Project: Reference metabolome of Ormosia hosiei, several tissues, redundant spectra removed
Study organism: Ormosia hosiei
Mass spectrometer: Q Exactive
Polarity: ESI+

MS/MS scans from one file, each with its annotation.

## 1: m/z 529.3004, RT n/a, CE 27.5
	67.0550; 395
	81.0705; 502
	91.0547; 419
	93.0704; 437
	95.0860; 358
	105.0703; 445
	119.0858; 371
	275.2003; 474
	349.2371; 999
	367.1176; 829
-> Ion formula C27H45O10+; adduct and structure open.
Peak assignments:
67.0550 = C5H7+
81.0705 = C6H9+
91.0547 = C7H7+
93.0704 = C7H9+
95.0860 = C7H11+
105.0703 = C8H9+
119.0858 = C9H11+
275.2003 = C18H27O2+
349.2371 = C21H33O4+
Structure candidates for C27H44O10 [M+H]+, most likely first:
CCC=CCC1C(=O)C=CC1CCCCCCCC(=O)OCC(O)COC1OC(CO)C(O)C(O)C1O (0.11)
other (0.89)

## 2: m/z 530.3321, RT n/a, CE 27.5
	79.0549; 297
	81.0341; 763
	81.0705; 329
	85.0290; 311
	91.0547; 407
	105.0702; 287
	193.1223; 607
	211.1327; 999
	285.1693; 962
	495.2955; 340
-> Likely formula C27H44O9 ([M+NH4]+, ion C27H48NO9+).
Peak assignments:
79.0549 = C6H7+
81.0341 = C5H5O+
81.0705 = C6H9+
85.0290 = C4H5O2+
91.0547 = C7H7+
105.0702 = C8H9+
193.1223 = C12H17O2+
211.1327 = C12H19O3+
285.1693 = C15H25O5+
495.2955 = C27H43O8+ (H2O + NH3 lost)

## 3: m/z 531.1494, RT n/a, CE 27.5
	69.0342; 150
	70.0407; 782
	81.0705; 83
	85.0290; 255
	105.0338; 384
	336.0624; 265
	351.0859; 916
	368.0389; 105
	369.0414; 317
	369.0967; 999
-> Likely formula C26H26O12 ([M+H]+, ion C26H27O12+).
Peak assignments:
69.0342 = C4H5O+
81.0705 = C6H9+
85.0290 = C4H5O2+
105.0338 = C7H5O+
336.0624 = C19H12O6+•
351.0859 = C20H15O6+
368.0389 = C15H12O11+•
369.0967 = C20H17O7+

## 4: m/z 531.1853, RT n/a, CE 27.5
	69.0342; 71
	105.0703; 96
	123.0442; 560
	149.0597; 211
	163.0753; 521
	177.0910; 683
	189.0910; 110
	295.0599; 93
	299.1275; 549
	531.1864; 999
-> Level 4: C27H31O11+.
Peak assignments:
69.0342 = C4H5O+
105.0703 = C8H9+
123.0442 = C7H7O2+
149.0597 = C9H9O2+
163.0753 = C10H11O2+
177.0910 = C11H13O2+
189.0910 = C12H13O2+
295.0599 = C17H11O5+
299.1275 = C18H19O4+
531.1864 = precursor

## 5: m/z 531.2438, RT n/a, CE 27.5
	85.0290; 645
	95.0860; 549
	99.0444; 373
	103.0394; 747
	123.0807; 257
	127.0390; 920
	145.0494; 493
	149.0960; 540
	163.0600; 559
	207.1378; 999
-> Likely formula C25H38O12 ([M+H]+, ion C25H39O12+).
Peak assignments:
85.0290 = C4H5O2+
95.0860 = C7H11+
99.0444 = C5H7O2+
103.0394 = C4H7O3+
123.0807 = C8H11O+
127.0390 = C6H7O3+
145.0494 = C6H9O4+
149.0960 = C10H13O+
163.0600 = C6H11O5+
207.1378 = C13H19O2+

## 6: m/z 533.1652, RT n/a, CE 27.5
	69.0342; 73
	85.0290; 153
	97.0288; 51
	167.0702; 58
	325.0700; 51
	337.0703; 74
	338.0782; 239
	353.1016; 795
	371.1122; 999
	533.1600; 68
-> Likely formula C26H28O12 ([M+H]+, ion C26H29O12+).
Peak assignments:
69.0342 = C4H5O+
85.0290 = C4H5O2+
97.0288 = C5H5O2+
167.0702 = C9H11O3+
325.0700 = C18H13O6+
337.0703 = C19H13O6+
338.0782 = C19H14O6+•
353.1016 = C20H17O6+
371.1122 = C20H19O7+
533.1600 = precursor

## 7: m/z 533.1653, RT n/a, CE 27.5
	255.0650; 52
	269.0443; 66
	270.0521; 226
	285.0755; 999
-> Ion formula C26H29O12+; adduct and structure open.
Peak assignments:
255.0650 = C15H11O4+
269.0443 = C15H9O5+
270.0521 = C15H10O5+•
285.0755 = C16H13O5+

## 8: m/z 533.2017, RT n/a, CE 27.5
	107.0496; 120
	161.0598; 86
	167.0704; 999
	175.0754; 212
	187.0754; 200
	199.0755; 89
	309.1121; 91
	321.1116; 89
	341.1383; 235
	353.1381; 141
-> Level 3: related to the [M+H-H2O]+ ion of Dehydrodiconiferyl alcohol 4-O-beta-D-glucopyranoside, COc1cc(C2Oc3c(OC)cc(C=CCO)cc3C2CO)ccc1OC1OC(CO)C(O)C(O)C1O, with +CH2O (+30.0106 Da). (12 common, 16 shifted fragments) Ion formula C27H33O11+. The scaffold is a hypothesis.
Peak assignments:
161.0598 = C10H9O2+
167.0704 = C9H11O3+
175.0754 = C11H11O2+
187.0754 = C12H11O2+
199.0755 = C13H11O2+
309.1121 = C19H17O4+
321.1116 = C20H17O4+
341.1383 = C20H21O5+
353.1381 = C21H21O5+

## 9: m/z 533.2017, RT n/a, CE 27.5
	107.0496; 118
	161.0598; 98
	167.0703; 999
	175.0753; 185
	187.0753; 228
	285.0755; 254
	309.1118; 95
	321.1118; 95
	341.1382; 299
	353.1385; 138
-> Ion formula C27H33O11+; adduct and structure open.
Peak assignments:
107.0496 = C7H7O+
161.0598 = C10H9O2+
167.0703 = C9H11O3+
175.0753 = C11H11O2+
187.0753 = C12H11O2+
285.0755 = C16H13O5+
309.1118 = C19H17O4+
321.1118 = C20H17O4+
341.1382 = C20H21O5+
353.1385 = C21H21O5+

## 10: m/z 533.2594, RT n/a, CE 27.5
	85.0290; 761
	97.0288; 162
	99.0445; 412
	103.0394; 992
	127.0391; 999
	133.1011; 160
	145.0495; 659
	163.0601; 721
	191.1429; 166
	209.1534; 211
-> Likely formula C25H40O12 ([M+H]+, ion C25H41O12+).
Peak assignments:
85.0290 = C4H5O2+
97.0288 = C5H5O2+
99.0445 = C5H7O2+
103.0394 = C4H7O3+
127.0391 = C6H7O3+
133.1011 = C10H13+
145.0495 = C6H9O4+
163.0601 = C6H11O5+
191.1429 = C13H19O+
209.1534 = C13H21O2+

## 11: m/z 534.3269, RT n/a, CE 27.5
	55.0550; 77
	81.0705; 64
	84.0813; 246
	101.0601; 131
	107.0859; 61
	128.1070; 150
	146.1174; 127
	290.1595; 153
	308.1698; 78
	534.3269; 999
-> Likely formula C26H47NO10 ([M+H]+, ion C26H48NO10+).
Peak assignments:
55.0550 = C4H7+
81.0705 = C6H9+
84.0813 = C5H10N+
101.0601 = C5H9O2+
107.0859 = C8H11+
128.1070 = C7H14NO+
146.1174 = C7H16NO2+
290.1595 = C13H24NO6+
308.1698 = C13H26NO7+
534.3269 = precursor

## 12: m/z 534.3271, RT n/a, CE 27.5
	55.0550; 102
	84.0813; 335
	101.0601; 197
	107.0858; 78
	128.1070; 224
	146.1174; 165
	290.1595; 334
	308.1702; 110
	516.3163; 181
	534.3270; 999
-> Ion formula probably C26H48NO10+.
Peak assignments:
55.0550 = C4H7+
84.0813 = C5H10N+
101.0601 = C5H9O2+
107.0858 = C8H11+
128.1070 = C7H14NO+
146.1174 = C7H16NO2+
290.1595 = C13H24NO6+
308.1702 = C13H26NO7+
516.3163 = C26H46NO9+ (H2O lost)
534.3270 = precursor

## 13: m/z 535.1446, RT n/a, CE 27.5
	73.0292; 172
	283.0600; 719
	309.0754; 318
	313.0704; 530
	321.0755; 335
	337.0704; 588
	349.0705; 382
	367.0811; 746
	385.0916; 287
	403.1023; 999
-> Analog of Isovitexin 2''-O-arabinoside (O=c1cc(-c2ccc(O)cc2)oc2cc(O)c(C3OC(CO)C(O)C(O)C3OC3OCC(O)C(O)C3O)c(O)c12); mass difference -30.0106, -CH2O. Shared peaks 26, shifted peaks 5. Ion C25H27O13+, neutral C25H26O13. Treat the relationship as a lead only.
Peak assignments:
73.0292 = C3H5O2+
283.0600 = C16H11O5+
309.0754 = C18H13O5+
313.0704 = C17H13O6+
321.0755 = C19H13O5+
337.0704 = C19H13O6+
367.0811 = C20H15O7+
385.0916 = C20H17O8+
403.1023 = C20H19O9+

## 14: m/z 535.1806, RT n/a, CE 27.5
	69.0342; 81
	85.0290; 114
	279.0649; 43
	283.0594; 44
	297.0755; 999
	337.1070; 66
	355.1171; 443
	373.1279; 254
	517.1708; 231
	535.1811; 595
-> Likely formula C26H30O12 ([M+H]+, ion C26H31O12+).
Peak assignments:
69.0342 = C4H5O+
85.0290 = C4H5O2+
279.0649 = C17H11O4+
283.0594 = C16H11O5+
297.0755 = C17H13O5+
337.1070 = C20H17O5+
355.1171 = C20H19O6+
373.1279 = C20H21O7+
517.1708 = C26H29O11+ (H2O lost)
535.1811 = precursor

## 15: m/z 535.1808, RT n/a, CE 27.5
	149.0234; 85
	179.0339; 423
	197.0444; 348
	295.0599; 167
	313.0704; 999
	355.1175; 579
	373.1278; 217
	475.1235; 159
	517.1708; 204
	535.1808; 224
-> Ion formula C26H31O12+; adduct and structure open.
Peak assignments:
149.0234 = C8H5O3+
179.0339 = C9H7O4+
197.0444 = C9H9O5+
295.0599 = C17H11O5+
313.0704 = C17H13O6+
355.1175 = C20H19O6+
373.1278 = C20H21O7+
475.1235 = C23H23O11+ (C3H8O lost)
517.1708 = C26H29O11+ (H2O lost)
535.1808 = precursor

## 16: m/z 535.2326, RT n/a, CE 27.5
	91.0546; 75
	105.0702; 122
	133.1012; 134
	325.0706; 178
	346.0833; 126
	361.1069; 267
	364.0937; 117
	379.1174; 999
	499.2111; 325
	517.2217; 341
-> Ion formula probably C31H35O8+.
Peak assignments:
91.0546 = C7H7+
105.0702 = C8H9+
133.1012 = C10H13+
325.0706 = C18H13O6+
346.0833 = C21H14O5+•
361.1069 = C22H17O5+
364.0937 = C21H16O6+•
379.1174 = C22H19O6+
499.2111 = C31H31O6+ (2 H2O lost)
517.2217 = C31H33O7+ (H2O lost)

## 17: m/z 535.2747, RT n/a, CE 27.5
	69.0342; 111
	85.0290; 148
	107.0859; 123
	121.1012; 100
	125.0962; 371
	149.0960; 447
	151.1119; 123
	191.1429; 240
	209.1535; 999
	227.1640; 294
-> Likely formula C25H42O12 ([M+H]+, ion C25H43O12+).
Peak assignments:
69.0342 = C4H5O+
85.0290 = C4H5O2+
107.0859 = C8H11+
121.1012 = C9H13+
125.0962 = C8H13O+
149.0960 = C10H13O+
151.1119 = C10H15O+
191.1429 = C13H19O+
209.1535 = C13H21O2+
227.1640 = C13H23O3+
Structure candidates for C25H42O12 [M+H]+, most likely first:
7,8-Dihydrovomifoliol 9-[rhamnosyl-(1->6)-glucoside], CC1=CC(=O)CC(C)(C)C1(O)CCC(C)OC1OC(COC2OC(C)C(O)C(O)C2O)C(O)C(O)C1O (0.06)
CC1=CC(=O)C(O)C(C)(C)C1CCC(C)OC1OC(COC2OC(C)C(O)C(O)C2O)C(O)C(O)C1O (0.05)
other (0.89)

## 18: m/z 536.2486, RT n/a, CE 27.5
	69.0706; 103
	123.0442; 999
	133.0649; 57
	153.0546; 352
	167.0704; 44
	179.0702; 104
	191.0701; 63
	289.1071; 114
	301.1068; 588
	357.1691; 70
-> Likely formula C27H34O10 ([M+NH4]+, ion C27H38NO10+).
Peak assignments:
69.0706 = C5H9+
123.0442 = C7H7O2+
133.0649 = C9H9O+
153.0546 = C8H9O3+
167.0704 = C9H11O3+
179.0702 = C10H11O3+
191.0701 = C11H11O3+
289.1071 = C16H17O5+
301.1068 = C17H17O5+
357.1691 = C21H25O5+

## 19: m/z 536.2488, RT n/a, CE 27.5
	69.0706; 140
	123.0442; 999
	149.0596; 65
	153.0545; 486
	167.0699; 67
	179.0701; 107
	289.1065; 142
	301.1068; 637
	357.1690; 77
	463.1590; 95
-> Likely formula C27H34O10 ([M+NH4]+, ion C27H38NO10+).
Peak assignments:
69.0706 = C5H9+
123.0442 = C7H7O2+
149.0596 = C9H9O2+
153.0545 = C8H9O3+
167.0699 = C9H11O3+
179.0701 = C10H11O3+
289.1065 = C16H17O5+
301.1068 = C17H17O5+
357.1690 = C21H25O5+
463.1590 = C23H27O10+ (C4H11N lost)

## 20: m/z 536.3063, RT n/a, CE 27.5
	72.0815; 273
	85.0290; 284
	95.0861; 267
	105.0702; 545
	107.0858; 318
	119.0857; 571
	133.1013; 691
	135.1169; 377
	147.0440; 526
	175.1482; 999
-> Ion formula C25H46NO11+; adduct and structure open.
Peak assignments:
85.0290 = C4H5O2+
95.0861 = C7H11+
105.0702 = C8H9+
107.0858 = C8H11+
119.0857 = C9H11+
133.1013 = C10H13+
135.1169 = C10H15+
147.0440 = C9H7O2+
175.1482 = C13H19+
